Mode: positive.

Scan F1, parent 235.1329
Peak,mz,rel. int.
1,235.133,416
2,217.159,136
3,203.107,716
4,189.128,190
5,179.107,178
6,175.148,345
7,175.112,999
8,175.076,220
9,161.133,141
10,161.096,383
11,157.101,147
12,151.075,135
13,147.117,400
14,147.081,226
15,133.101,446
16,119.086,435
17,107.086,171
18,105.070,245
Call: Ion formula C14H19O3+; adduct and structure open. Confidence 1.00. Observed at 475 s.
Fragment ions: 105.070 = C8H9+ loss of C6H10O3; 107.086 = C8H11+ loss of C6H8O3; 119.086 = C9H11+ loss of C5H8O3; 133.101 = C10H13+ loss of C4H6O3; 147.081 = C10H11O+ loss of C4H8O2; 147.117 = C11H15+ loss of C3H4O3; 151.075 = C9H11O2+ loss of C5H8O; 157.101 = C12H13+ loss of C2H6O3; 161.096 = C11H13O+ loss of C3H6O2; 161.133 = C12H17+ loss of C2H2O3; 175.076 = C11H11O2+ loss of C3H8O; 175.112 = C12H15O+ loss of C2H4O2; 179.107 = C11H15O2+ loss of C3H4O; 189.128 = C13H17O+ loss of CH2O2; 203.107 = C13H15O2+ loss of CH4O; 235.133 = precursor

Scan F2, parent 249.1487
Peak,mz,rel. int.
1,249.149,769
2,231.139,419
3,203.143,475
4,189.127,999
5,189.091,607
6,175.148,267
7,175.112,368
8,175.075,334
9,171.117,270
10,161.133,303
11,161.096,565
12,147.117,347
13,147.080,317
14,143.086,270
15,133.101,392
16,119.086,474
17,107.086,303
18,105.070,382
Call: Likely formula C15H20O3 ([M+H]+, ion C15H21O3+). Confidence 0.84. Observed at 477 s.
Fragment ions: 105.070 = C8H9+ loss of C7H12O3; 107.086 = C8H11+ loss of C7H10O3; 119.086 = C9H11+ loss of C6H10O3; 133.101 = C10H13+ loss of C5H8O3; 143.086 = C11H11+ loss of C4H10O3; 147.080 = C10H11O+ loss of C5H10O2; 147.117 = C11H15+ loss of C4H6O3; 161.096 = C11H13O+ loss of C4H8O2; 161.133 = C12H17+ loss of C3H4O3; 171.117 = C13H15+ loss of C2H6O3; 175.075 = C11H11O2+ loss of C4H10O; 175.112 = C12H15O+ loss of C3H6O2; 175.148 = C13H19+ loss of C2H2O3; 189.091 = C12H13O2+ loss of C3H8O; 189.127 = C13H17O+ loss of C2H4O2; 203.143 = C14H19O+ loss of CH2O2; 231.139 = C15H19O2+ loss of H2O; 249.149 = precursor

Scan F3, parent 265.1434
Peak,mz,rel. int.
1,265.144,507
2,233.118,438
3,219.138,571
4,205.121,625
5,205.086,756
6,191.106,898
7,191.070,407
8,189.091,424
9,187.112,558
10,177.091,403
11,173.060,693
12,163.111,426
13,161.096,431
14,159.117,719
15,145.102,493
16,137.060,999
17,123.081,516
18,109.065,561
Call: Ion formula C15H21O4+; adduct and structure open. Confidence 1.00. Observed at 480 s.
Fragment ions: 109.065 = C7H9O+ loss of C8H12O3; 123.081 = C8H11O+ loss of C7H10O3; 137.060 = C8H9O2+ loss of C7H12O2; 145.102 = C11H13+ loss of C4H8O4; 159.117 = C12H15+ loss of C3H6O4; 161.096 = C11H13O+ loss of C4H8O3; 163.111 = C11H15O+ loss of C4H6O3; 177.091 = C11H13O2+ loss of C4H8O2; 187.112 = C13H15O+ loss of C2H6O3; 189.091 = C12H13O2+ loss of C3H8O2; 191.070 = C11H11O3+ loss of C4H10O; 191.106 = C12H15O2+ loss of C3H6O2; 205.086 = C12H13O3+ loss of C3H8O; 219.138 = C14H19O2+ loss of CH2O2; 233.118 = C14H17O3+ loss of CH4O; 265.144 = precursor

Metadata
Source given for the study: environmental samples
Acquired on: Q Exactive HF
Preparation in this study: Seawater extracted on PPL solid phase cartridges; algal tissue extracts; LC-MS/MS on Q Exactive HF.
Extract: PPL solid phase extraction
Water position: Mid_water
Material: seawater dissolved organic matter
Setting: kelp forest site 1
Project: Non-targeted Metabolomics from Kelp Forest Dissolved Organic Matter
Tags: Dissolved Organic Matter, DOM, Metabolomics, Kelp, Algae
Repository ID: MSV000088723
